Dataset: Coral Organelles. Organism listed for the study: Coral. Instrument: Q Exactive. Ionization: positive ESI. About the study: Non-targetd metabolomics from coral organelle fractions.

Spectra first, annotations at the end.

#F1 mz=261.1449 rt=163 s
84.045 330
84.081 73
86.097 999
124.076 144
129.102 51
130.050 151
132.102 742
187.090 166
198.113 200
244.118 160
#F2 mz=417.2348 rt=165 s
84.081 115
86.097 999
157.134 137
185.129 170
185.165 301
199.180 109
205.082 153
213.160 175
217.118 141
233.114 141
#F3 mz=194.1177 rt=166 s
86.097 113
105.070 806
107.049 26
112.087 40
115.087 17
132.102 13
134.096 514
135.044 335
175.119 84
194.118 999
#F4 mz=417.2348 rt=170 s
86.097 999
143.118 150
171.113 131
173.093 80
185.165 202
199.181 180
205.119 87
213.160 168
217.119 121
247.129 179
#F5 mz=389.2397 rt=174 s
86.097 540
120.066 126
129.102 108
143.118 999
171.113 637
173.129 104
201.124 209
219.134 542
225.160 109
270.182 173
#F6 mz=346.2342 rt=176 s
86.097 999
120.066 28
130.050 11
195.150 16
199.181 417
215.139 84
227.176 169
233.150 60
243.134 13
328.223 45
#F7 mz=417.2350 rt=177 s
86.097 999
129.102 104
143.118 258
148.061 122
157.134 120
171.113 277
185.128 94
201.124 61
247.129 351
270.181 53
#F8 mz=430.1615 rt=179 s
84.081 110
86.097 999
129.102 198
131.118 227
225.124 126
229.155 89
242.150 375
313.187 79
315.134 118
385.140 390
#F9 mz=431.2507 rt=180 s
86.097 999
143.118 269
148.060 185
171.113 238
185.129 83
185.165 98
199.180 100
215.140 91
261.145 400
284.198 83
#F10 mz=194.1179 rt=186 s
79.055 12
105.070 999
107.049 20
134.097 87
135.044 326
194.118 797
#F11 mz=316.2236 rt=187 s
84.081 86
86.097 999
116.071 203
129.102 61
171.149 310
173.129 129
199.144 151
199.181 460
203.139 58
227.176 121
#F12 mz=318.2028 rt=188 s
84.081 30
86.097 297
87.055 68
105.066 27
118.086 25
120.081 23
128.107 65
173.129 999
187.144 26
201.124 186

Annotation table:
F1 (261.1449): The ion is C11H21N2O5+. Class: Carboxylic acids and derivatives. May be an in-source fragment. Confidence 1.00.
Peak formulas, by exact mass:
84.045: C4H6NO+
84.081: C5H10N+
86.097: C5H12N+
124.076: C7H10NO+
129.102: C6H13N2O+
130.050: C5H8NO3+
132.102: C6H14NO2+
198.113: C10H16NO3+
244.118: C11H18NO5+
F2 (417.2348): C18H33N4O7+; most likely C18H32N4O7 as [M+H]+. No structure assigned. Class: Polypeptides. Confidence 0.96.
Peak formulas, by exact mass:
84.081: C5H10N+
86.097: C5H12N+
157.134: C8H17N2O+
185.129: C9H17N2O2+
185.165: C10H21N2O+
199.180: C11H23N2O+
205.082: C7H13N2O5+
213.160: C11H21N2O2+
217.118: C9H17N2O4+
233.114: C9H17N2O5+
F3 (194.1177): C11H16NO2+; most likely C11H15NO2 as [M+H]+. No structure assigned.
Chance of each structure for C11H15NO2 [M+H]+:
3-(2-phenylethylamino)propanoic acid, O=C(O)CCNCCc1ccccc1 (0.34)
other (0.66)
Peak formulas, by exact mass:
86.097: C5H12N+
105.070: C8H9+
134.096: C9H12N+
135.044: C8H7O2+
194.118: C11H16NO2+ precursor
F4 (417.2348): C18H33N4O7+; most likely C18H32N4O7 as [M+H]+. No structure assigned. Class: Polypeptides. Confidence 0.93.
Peak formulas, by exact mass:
86.097: C5H12N+
143.118: C7H15N2O+
171.113: C8H15N2O2+
173.093: C7H13N2O3+
185.165: C10H21N2O+
199.181: C11H23N2O+
205.119: C8H17N2O4+
213.160: C11H21N2O2+
217.119: C9H17N2O4+
247.129: C10H19N2O5+
F5 (389.2397): C17H33N4O6+; most likely C17H32N4O6 as [M+H]+. No structure assigned. Confidence 1.00.
Peak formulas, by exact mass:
86.097: C5H12N+
120.066: C4H10NO3+
129.102: C6H13N2O+
143.118: C7H15N2O+
171.113: C8H15N2O2+
173.129: C8H17N2O2+
201.124: C9H17N2O3+
219.134: C9H19N2O4+
225.160: C12H21N2O2+
270.182: C13H24N3O3+
F6 (346.2342): C16H32N3O5+; most likely C16H31N3O5 as [M+H]+. No structure assigned. Class: Polypeptides.
Peak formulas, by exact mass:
86.097: C5H12N+
199.181: C11H23N2O+
215.139: C10H19N2O3+
227.176: C12H23N2O2+
233.150: C10H21N2O4+
328.223: C16H30N3O4+
F7 (417.2350): C18H33N4O7+; most likely C18H32N4O7 as [M+H]+. No structure assigned.
Peak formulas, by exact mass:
86.097: C5H12N+
129.102: C6H13N2O+
143.118: C7H15N2O+
148.061: C5H10NO4+
157.134: C8H17N2O+
171.113: C8H15N2O2+
185.128: C9H17N2O2+
201.124: C9H17N2O3+
247.129: C10H19N2O5+
270.181: C13H24N3O3+
F8 (430.1615): Best ion formula, uncertain: C21H24N3O7+. Confidence 0.59.
Peak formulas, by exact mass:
84.081: C5H10N+
86.097: C5H12N+
129.102: C6H13N2O+
131.118: C6H15N2O+
225.124: C11H17N2O3+
315.134: C17H19N2O4+
385.140: C20H21N2O6+
F9 (431.2507): C19H35N4O7+; most likely C19H34N4O7 as [M+H]+. No structure assigned. Class: Polypeptides. Confidence 0.94.
Peak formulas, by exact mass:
86.097: C5H12N+
143.118: C7H15N2O+
148.060: C5H10NO4+
171.113: C8H15N2O2+
185.129: C9H17N2O2+
185.165: C10H21N2O+
199.180: C11H23N2O+
261.145: C11H21N2O5+
284.198: C14H26N3O3+
F10 (194.1179): The ion is C11H16NO2+.
Peak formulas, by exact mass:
105.070: C8H9+
134.097: C9H12N+
135.044: C8H7O2+
194.118: C11H16NO2+ precursor
F11 (316.2236): C15H30N3O4+; most likely C15H29N3O4 as [M+H]+. No structure assigned.
Chance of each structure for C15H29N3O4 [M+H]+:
Leu-Leu-Ala, CC(C)CC(N)C(=O)NC(CC(C)C)C(=O)NC(C)C(=O)O (0.14)
Leu-Ile-Ala, CCC(C)C(NC(=O)C(N)CC(C)C)C(=O)NC(C)C(=O)O (0.06)
Ile-Leu-Ala, CCC(C)C(N)C(=O)NC(CC(C)C)C(=O)NC(C)C(=O)O (0.05)
Ile-Ile-Ala, CCC(C)C(N)C(=O)NC(C(=O)NC(C)C(=O)O)C(C)CC (0.04)
other (0.71)
Peak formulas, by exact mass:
84.081: C5H10N+
86.097: C5H12N+
116.071: C5H10NO2+
129.102: C6H13N2O+
171.149: C9H19N2O+
173.129: C8H17N2O2+
199.144: C10H19N2O2+
199.181: C11H23N2O+
203.139: C9H19N2O3+
227.176: C12H23N2O2+
F12 (318.2028): C14H28N3O5+; most likely C14H27N3O5 as [M+H]+. No structure assigned. Class: Carboxylic acids and derivatives. Confidence 0.98.
Chance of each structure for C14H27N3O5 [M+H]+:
Ser-Leu-Val, CC(C)CC(NC(=O)C(N)CO)C(=O)NC(C(=O)O)C(C)C (0.19)
Ser-Ile-Val, CCC(C)C(NC(=O)C(N)CO)C(=O)NC(C(=O)O)C(C)C (0.11)
other (0.70)
Peak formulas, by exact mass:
86.097: C5H12N+
87.055: C3H7N2O+
128.107: C7H14NO+
173.129: C8H17N2O2+
201.124: C9H17N2O3+
